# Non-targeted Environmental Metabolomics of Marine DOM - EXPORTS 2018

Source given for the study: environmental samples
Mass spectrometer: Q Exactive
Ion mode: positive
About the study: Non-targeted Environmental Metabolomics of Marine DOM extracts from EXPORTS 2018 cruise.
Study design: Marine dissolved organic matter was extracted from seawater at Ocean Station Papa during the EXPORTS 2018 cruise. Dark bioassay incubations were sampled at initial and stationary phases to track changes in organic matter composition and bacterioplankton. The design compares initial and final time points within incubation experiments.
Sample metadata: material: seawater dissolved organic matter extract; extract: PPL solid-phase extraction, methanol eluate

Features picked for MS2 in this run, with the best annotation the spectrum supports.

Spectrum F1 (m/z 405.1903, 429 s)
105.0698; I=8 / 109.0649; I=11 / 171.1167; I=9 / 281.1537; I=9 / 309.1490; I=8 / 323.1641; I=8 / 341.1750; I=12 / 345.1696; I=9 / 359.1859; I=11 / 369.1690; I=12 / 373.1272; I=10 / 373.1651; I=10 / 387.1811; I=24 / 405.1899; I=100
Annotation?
C22H29O7+; most likely C22H28O7 as [M+H]+. No structure assigned. Estimated probability 0.81.
Peak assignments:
405.1899: C22H29O7+ precursor
387.1811: C22H27O6+ (loss of H2O)
373.1651: C21H25O6+ (loss of CH4O)
369.1690: C22H25O5+ (loss of 2 H2O)
359.1859: C21H27O5+ (loss of CH2O2)
345.1696: C20H25O5+ (loss of C2H4O2)
341.1750: C21H25O4+ (loss of CH2O2 + H2O)
323.1641: C21H23O3+ (loss of CH6O4)
309.1490: C20H21O3+ (loss of C2H8O4)
281.1537: C19H21O2+ (loss of C3H8O5)
171.1167: C13H15+
109.0649: C7H9O+
105.0698: C8H9+

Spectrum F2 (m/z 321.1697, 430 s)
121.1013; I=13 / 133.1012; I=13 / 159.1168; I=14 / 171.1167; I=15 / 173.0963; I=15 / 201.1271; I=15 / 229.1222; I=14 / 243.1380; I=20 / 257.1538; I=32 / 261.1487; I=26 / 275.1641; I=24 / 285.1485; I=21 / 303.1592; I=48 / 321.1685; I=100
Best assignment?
Composition C18H25O5+; not identified further. Estimated probability 1.00.
Peak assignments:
321.1685: C18H25O5+ precursor
303.1592: C18H23O4+ (loss of H2O)
285.1485: C18H21O3+ (loss of 2 H2O)
275.1641: C17H23O3+ (loss of CH2O2)
261.1487: C16H21O3+ (loss of C2H4O2)
257.1538: C17H21O2+ (loss of CH2O2 + H2O)
243.1380: C16H19O2+ (loss of C2H6O3)
229.1222: C15H17O2+ (loss of C3H8O3)
201.1271: C14H17O+ (loss of C4H8O4)
173.0963: C12H13O+ (loss of C6H12O4)
171.1167: C13H15+ (loss of C5H10O5)
159.1168: C12H15+ (loss of C6H10O5)
133.1012: C10H13+ (loss of C8H12O5)
121.1013: C9H13+

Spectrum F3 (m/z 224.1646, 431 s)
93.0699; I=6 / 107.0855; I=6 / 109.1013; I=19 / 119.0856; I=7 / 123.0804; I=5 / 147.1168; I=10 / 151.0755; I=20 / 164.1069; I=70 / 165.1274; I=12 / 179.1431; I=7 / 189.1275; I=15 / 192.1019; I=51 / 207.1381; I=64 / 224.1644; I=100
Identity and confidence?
Composition C13H22NO2+; not identified further. Estimated probability 0.98.
Peak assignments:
224.1644: C13H22NO2+ precursor
207.1381: C13H19O2+ (loss of NH3)
189.1275: C13H17O+ (loss of H2O + NH3)
179.1431: C12H19O+ (loss of CH3NO)
165.1274: C11H17O+ (loss of C2H5NO)
164.1069: C10H14NO+ (loss of C3H8O)
151.0755: C9H11O2+ (loss of C4H11N)
147.1168: C11H15+ (loss of C2H7NO2)
119.0856: C9H11+ (loss of C4H11NO2)
109.1013: C8H13+ (loss of C5H9NO2)
107.0855: C8H11+ (loss of C5H11NO2)
93.0699: C7H9+ (loss of C6H13NO2)

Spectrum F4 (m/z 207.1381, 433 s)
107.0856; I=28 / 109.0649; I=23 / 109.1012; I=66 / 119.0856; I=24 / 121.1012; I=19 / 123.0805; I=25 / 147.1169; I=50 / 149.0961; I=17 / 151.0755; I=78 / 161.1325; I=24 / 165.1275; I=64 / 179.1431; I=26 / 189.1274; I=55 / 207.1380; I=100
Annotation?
Composition C13H19O2+; not identified further. Estimated probability 1.00.
Peak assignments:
207.1380: C13H19O2+ precursor
189.1274: C13H17O+ (loss of H2O)
179.1431: C12H19O+ (loss of CO)
165.1275: C11H17O+ (loss of C2H2O)
161.1325: C12H17+ (loss of CH2O2)
151.0755: C9H11O2+ (loss of C4H8)
149.0961: C10H13O+ (loss of C3H6O)
147.1169: C11H15+ (loss of C2H4O2)
121.1012: C9H13+ (loss of C4H6O2)
119.0856: C9H11+ (loss of C4H8O2)
109.1012: C8H13+ (loss of C5H6O2)
109.0649: C7H9O+ (loss of C6H10O)
107.0856: C8H11+ (loss of C5H8O2)

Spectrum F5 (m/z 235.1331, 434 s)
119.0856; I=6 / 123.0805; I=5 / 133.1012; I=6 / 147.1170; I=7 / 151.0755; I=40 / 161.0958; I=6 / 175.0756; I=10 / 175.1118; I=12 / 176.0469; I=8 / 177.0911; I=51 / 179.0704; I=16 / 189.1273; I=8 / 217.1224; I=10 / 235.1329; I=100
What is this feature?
Composition C14H19O3+; not identified further. Estimated probability 1.00.
Peak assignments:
235.1329: C14H19O3+ precursor
217.1224: C14H17O2+ (loss of H2O)
189.1273: C13H17O+ (loss of CH2O2)
179.0704: C10H11O3+ (loss of C4H8)
177.0911: C11H13O2+ (loss of C3H6O)
175.1118: C12H15O+ (loss of C2H4O2)
175.0756: C11H11O2+ (loss of C3H8O)
161.0958: C11H13O+ (loss of C3H6O2)
151.0755: C9H11O2+ (loss of C5H8O)
147.1170: C11H15+ (loss of C3H4O3)
133.1012: C10H13+ (loss of C4H6O3)
119.0856: C9H11+ (loss of C5H8O3)

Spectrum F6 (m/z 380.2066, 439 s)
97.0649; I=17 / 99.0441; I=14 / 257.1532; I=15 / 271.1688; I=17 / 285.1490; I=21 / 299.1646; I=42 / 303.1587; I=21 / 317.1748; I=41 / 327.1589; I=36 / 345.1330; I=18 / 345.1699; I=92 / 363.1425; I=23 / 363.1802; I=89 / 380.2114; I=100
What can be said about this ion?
Unassigned.

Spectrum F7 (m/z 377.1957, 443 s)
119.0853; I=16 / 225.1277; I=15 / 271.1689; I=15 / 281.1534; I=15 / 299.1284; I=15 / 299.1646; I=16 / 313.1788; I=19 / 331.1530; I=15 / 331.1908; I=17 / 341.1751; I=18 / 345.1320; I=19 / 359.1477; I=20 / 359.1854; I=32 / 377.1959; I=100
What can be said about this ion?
C21H29O6+; most likely C21H28O6 as [M+H]+. No structure assigned. Estimated probability 0.91.
Peak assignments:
377.1959: C21H29O6+ precursor
359.1854: C21H27O5+ (loss of H2O)
341.1751: C21H25O4+ (loss of 2 H2O)
331.1908: C20H27O4+ (loss of CH2O2)
299.1646: C19H23O3+ (loss of C2H6O3)
299.1284: C18H19O4+ (loss of C3H10O2)
281.1534: C19H21O2+ (loss of C2H8O4)
271.1689: C18H23O2+ (loss of C3H6O4)
225.1277: C16H17O+ (loss of C5H12O5)
119.0853: C9H11+

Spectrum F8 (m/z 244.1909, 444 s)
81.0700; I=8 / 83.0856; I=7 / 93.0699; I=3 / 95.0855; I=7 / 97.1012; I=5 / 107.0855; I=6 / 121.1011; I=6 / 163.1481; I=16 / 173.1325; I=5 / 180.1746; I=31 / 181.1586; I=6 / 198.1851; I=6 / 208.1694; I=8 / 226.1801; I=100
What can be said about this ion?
C13H26NO3+; most likely C13H25NO3 as [M+H]+. No structure assigned. Likely class: Fatty Acyls. Estimated probability 0.99.
Peak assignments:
226.1801: C13H24NO2+ (loss of H2O)
208.1694: C13H22NO+ (loss of 2 H2O)
198.1851: C12H24NO+ (loss of CH2O2)
181.1586: C12H21O+ (loss of CH5NO2)
180.1746: C12H22N+ (loss of CH2O2 + H2O)
173.1325: C13H17+ (loss of H9NO3)
163.1481: C12H19+ (loss of CH7NO3)
121.1011: C9H13+ (loss of C4H13NO3)
107.0855: C8H11+ (loss of C5H15NO3)
97.1012: C7H13+ (loss of C6H13NO3)
95.0855: C7H11+ (loss of C6H15NO3)
83.0856: C6H11+ (loss of C7H15NO3)
81.0700: C6H9+ (loss of C7H17NO3)
Structure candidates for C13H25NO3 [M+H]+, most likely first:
13-amino-13-oxotridecanoic acid, NC(=O)CCCCCCCCCCCC(=O)O (in silico): 21%
not listed: 79%

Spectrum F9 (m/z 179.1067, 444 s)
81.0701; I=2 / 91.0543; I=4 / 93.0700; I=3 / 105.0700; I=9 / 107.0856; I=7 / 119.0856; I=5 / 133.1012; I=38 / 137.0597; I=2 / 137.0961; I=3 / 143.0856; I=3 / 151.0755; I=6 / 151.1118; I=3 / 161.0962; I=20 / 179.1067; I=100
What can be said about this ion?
Composition C11H15O2+; not identified further. Estimated probability 1.00.
Peak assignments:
179.1067: C11H15O2+ precursor
161.0962: C11H13O+ (loss of H2O)
151.1118: C10H15O+ (loss of CO)
151.0755: C9H11O2+ (loss of C2H4)
143.0856: C11H11+ (loss of 2 H2O)
137.0961: C9H13O+ (loss of C2H2O)
137.0597: C8H9O2+ (loss of C3H6)
133.1012: C10H13+ (loss of CH2O2)
119.0856: C9H11+ (loss of C2H4O2)
107.0856: C8H11+ (loss of C3H4O2)
105.0700: C8H9+ (loss of C3H6O2)
93.0700: C7H9+ (loss of C4H6O2)
91.0543: C7H7+ (loss of C4H8O2)
81.0701: C6H9+ (loss of C5H6O2)

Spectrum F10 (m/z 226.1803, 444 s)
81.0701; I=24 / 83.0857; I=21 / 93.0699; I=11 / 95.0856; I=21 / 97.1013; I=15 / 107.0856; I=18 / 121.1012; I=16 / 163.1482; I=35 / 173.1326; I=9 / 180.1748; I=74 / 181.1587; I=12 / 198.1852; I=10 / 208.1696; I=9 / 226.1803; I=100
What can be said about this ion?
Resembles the [M+H-H2O]+ spectrum of Brassylic acid (O=C(O)CCCCCCCCCCCC(=O)O, m/z 227.1642); the precursor differs by +HN -O. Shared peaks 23, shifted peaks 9. Ion formula C13H24NO2+. Suggests O replaced by NH (such as acid to amide). The formula is firmer than the structure. Possibly an in-source product of F8.
Peak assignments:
226.1803: C13H24NO2+ precursor
208.1696: C13H22NO+ (loss of H2O)
181.1587: C12H21O+ (loss of CH3NO)
180.1748: C12H22N+ (loss of CH2O2)
173.1326: C13H17+ (loss of 2 H2O + NH3)
163.1482: C12H19+ (loss of CH5NO2)
121.1012: C9H13+ (loss of C4H11NO2)
107.0856: C8H11+ (loss of C5H13NO2)
97.1013: C7H13+ (loss of C6H11NO2)
95.0856: C7H11+ (loss of C6H13NO2)
93.0699: C7H9+ (loss of C6H15NO2)
83.0857: C6H11+ (loss of C7H13NO2)
81.0701: C6H9+ (loss of C7H15NO2)

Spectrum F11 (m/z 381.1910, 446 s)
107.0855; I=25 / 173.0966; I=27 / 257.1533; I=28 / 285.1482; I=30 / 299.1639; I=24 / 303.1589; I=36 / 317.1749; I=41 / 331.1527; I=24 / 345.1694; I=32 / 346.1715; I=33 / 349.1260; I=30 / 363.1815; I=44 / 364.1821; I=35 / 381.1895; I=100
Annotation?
Tentative composition C20H29O7+. Estimated probability 0.75.
Peak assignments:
381.1895: C20H29O7+ precursor
363.1815: C20H27O6+ (loss of H2O)
345.1694: C20H25O5+ (loss of 2 H2O)
317.1749: C19H25O4+ (loss of CH2O2 + H2O)
303.1589: C18H23O4+ (loss of C2H6O3)
299.1639: C19H23O3+ (loss of CH6O4)
285.1482: C18H21O3+ (loss of C2H8O4)
257.1533: C17H21O2+ (loss of C3H8O5)
173.0966: C12H13O+
107.0855: C8H11+

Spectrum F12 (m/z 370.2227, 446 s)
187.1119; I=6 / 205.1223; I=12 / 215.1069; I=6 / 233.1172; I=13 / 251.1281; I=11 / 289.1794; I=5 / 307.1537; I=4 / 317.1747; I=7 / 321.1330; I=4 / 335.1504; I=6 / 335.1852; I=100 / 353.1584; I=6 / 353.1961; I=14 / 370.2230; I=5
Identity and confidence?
C19H32NO6+; most likely C19H28O6 as [M+NH4]+. No structure assigned. Estimated probability 0.98.
Peak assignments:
370.2230: C19H32NO6+ precursor
353.1961: C19H29O6+ (loss of NH3)
335.1852: C19H27O5+ (loss of H2O + NH3)
317.1747: C19H25O4+ (loss of 2 H2O + NH3)
289.1794: C18H25O3+ (loss of CH7NO3)
251.1281: C14H19O4+ (loss of C5H13NO2)
205.1223: C13H17O2+ (loss of C6H15NO4)
187.1119: C13H15O+ (loss of C6H17NO5)

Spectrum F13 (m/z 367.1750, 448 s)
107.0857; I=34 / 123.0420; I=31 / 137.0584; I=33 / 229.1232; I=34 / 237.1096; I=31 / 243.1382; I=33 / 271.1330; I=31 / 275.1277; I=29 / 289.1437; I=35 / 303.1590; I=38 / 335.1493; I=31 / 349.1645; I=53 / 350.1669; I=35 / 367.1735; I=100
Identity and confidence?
C19H27O7+; most likely C19H26O7 as [M+H]+. No structure assigned. Estimated probability 0.94.
Peak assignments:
367.1735: C19H27O7+ precursor
349.1645: C19H25O6+ (loss of H2O)
335.1493: C18H23O6+ (loss of CH4O)
303.1590: C18H23O4+ (loss of CH2O2 + H2O)
289.1437: C17H21O4+ (loss of C2H6O3)
275.1277: C16H19O4+ (loss of C3H8O3)
271.1330: C17H19O3+ (loss of C2H8O4)
243.1382: C16H19O2+ (loss of C3H8O5)
229.1232: C15H17O2+ (loss of C4H10O5)
107.0857: C8H11+

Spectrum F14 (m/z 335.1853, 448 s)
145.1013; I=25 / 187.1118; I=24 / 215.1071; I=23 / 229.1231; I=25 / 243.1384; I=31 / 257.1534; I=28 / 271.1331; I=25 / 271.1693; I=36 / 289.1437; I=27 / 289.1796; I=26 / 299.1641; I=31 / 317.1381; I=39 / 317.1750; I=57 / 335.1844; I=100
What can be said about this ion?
Composition C19H27O5+; not identified further. Estimated probability 1.00.
Peak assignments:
335.1844: C19H27O5+ precursor
317.1750: C19H25O4+ (loss of H2O)
299.1641: C19H23O3+ (loss of 2 H2O)
289.1796: C18H25O3+ (loss of CH2O2)
289.1437: C17H21O4+ (loss of C2H6O)
271.1693: C18H23O2+ (loss of CH2O2 + H2O)
271.1331: C17H19O3+ (loss of C2H8O2)
257.1534: C17H21O2+ (loss of C2H6O3)
243.1384: C16H19O2+ (loss of C3H8O3)
229.1231: C15H17O2+ (loss of C4H10O3)
215.1071: C14H15O2+ (loss of C5H12O3)
187.1118: C13H15O+ (loss of C6H12O4)
145.1013: C11H13+ (loss of C8H14O5)

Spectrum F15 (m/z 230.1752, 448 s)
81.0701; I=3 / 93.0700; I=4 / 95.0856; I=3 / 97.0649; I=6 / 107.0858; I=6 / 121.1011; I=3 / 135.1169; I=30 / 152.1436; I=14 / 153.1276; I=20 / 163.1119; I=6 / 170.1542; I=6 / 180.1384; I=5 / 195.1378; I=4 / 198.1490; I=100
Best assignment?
C12H24NO3+; most likely C12H23NO3 as [M+H]+. No structure assigned. Likely class: Fatty Acyls. Estimated probability 1.00.
Peak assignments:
198.1490: C11H20NO2+ (loss of CH4O)
180.1384: C11H18NO+ (loss of CH6O2)
170.1542: C10H20NO+ (loss of C2H4O2)
163.1119: C11H15O+ (loss of CH9NO2)
153.1276: C10H17O+ (loss of C2H7NO2)
152.1436: C10H18N+ (loss of C2H6O3)
135.1169: C10H15+ (loss of C2H9NO3)
107.0858: C8H11+ (loss of C4H13NO3)
97.0649: C6H9O+ (loss of C6H15NO2)
93.0700: C7H9+ (loss of C5H15NO3)

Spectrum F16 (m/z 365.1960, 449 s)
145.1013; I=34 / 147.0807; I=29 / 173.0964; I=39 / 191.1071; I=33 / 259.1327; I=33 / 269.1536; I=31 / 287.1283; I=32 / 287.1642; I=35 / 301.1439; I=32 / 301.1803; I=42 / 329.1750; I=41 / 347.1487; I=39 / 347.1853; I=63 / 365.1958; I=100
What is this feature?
C20H29O6+; most likely C20H28O6 as [M+H]+. No structure assigned. Estimated probability 0.92.
Peak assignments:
365.1958: C20H29O6+ precursor
347.1853: C20H27O5+ (loss of H2O)
329.1750: C20H25O4+ (loss of 2 H2O)
301.1803: C19H25O3+ (loss of CH2O2 + H2O)
301.1439: C18H21O4+ (loss of C2H8O2)
287.1642: C18H23O3+ (loss of C2H6O3)
287.1283: C17H19O4+ (loss of C3H10O2)
269.1536: C18H21O2+ (loss of C2H8O4)
259.1327: C16H19O3+ (loss of C4H10O3)
191.1071: C12H15O2+ (loss of C8H14O4)
173.0964: C12H13O+ (loss of C8H16O5)
147.0807: C10H11O+
145.1013: C11H13+

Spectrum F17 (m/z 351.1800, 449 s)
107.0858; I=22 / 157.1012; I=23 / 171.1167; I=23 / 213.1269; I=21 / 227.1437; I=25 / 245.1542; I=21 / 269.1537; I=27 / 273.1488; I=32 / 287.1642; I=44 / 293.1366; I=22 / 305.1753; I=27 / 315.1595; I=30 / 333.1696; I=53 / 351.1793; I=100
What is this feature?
Composition C19H27O6+; not identified further. Estimated probability 1.00.
Peak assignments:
351.1793: C19H27O6+ precursor
333.1696: C19H25O5+ (loss of H2O)
315.1595: C19H23O4+ (loss of 2 H2O)
305.1753: C18H25O4+ (loss of CH2O2)
287.1642: C18H23O3+ (loss of CH2O2 + H2O)
273.1488: C17H21O3+ (loss of C2H6O3)
269.1537: C18H21O2+ (loss of CH6O4)
245.1542: C16H21O2+ (loss of C3H6O4)
227.1437: C16H19O+ (loss of C3H8O5)
213.1269: C15H17O+ (loss of C4H10O5)
171.1167: C13H15+ (loss of C6H12O6)
157.1012: C12H13+ (loss of C7H14O6)
107.0858: C8H11+

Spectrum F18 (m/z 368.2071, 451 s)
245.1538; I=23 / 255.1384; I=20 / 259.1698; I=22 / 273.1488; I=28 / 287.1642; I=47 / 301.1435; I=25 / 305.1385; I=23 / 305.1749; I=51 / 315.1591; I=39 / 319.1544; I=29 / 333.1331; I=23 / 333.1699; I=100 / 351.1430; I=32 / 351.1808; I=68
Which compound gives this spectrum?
C19H30NO6+; most likely C19H26O6 as [M+NH4]+. No structure assigned. Estimated probability 0.97.
Peak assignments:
351.1808: C19H27O6+ (loss of NH3)
333.1699: C19H25O5+ (loss of H2O + NH3)
319.1544: C18H23O5+ (loss of CH7NO)
315.1591: C19H23O4+ (loss of 2 H2O + NH3)
305.1749: C18H25O4+ (loss of CH5NO2)
305.1385: C17H21O5+ (loss of C2H9NO)
301.1435: C18H21O4+ (loss of CH9NO2)
287.1642: C18H23O3+ (loss of CH7NO3)
273.1488: C17H21O3+ (loss of C2H9NO3)
259.1698: C17H23O2+ (loss of C2H7NO4)
255.1384: C17H19O2+ (loss of C2H11NO4)
245.1538: C16H21O2+ (loss of C3H9NO4)

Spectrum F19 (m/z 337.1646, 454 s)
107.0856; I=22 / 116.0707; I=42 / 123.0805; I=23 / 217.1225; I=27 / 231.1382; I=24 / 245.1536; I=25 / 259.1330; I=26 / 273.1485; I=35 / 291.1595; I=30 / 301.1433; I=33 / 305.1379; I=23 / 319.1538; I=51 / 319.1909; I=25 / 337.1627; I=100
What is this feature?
C18H25O6+; most likely C18H24O6 as [M+H]+. No structure assigned. Estimated probability 0.96.
Peak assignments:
337.1627: C18H25O6+ precursor
319.1538: C18H23O5+ (loss of H2O)
305.1379: C17H21O5+ (loss of CH4O)
301.1433: C18H21O4+ (loss of 2 H2O)
291.1595: C17H23O4+ (loss of CH2O2)
273.1485: C17H21O3+ (loss of CH2O2 + H2O)
259.1330: C16H19O3+ (loss of C2H6O3)
245.1536: C16H21O2+ (loss of C2H4O4)
231.1382: C15H19O2+ (loss of C3H6O4)
217.1225: C14H17O2+ (loss of C4H8O4)
107.0856: C8H11+

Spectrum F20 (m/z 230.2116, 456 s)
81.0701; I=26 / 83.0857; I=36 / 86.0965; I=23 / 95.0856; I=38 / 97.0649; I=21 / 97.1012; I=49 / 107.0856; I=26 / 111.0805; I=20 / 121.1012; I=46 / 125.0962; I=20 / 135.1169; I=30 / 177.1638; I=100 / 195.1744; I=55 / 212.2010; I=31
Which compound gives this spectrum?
Composition C13H28NO2+; not identified further. Estimated probability 0.99.
Peak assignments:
212.2010: C13H26NO+ (loss of H2O)
195.1744: C13H23O+ (loss of H2O + NH3)
177.1638: C13H21+ (loss of 2 H2O + NH3)
135.1169: C10H15+ (loss of C3H13NO2)
125.0962: C8H13O+ (loss of C5H15NO)
121.1012: C9H13+ (loss of C4H15NO2)
111.0805: C7H11O+ (loss of C6H17NO)
107.0856: C8H11+ (loss of C5H17NO2)
97.1012: C7H13+ (loss of C6H15NO2)
97.0649: C6H9O+ (loss of C7H19NO)
95.0856: C7H11+ (loss of C6H17NO2)
86.0965: C5H12N+ (loss of C8H16O2)
83.0857: C6H11+ (loss of C7H17NO2)
81.0701: C6H9+ (loss of C7H19NO2)
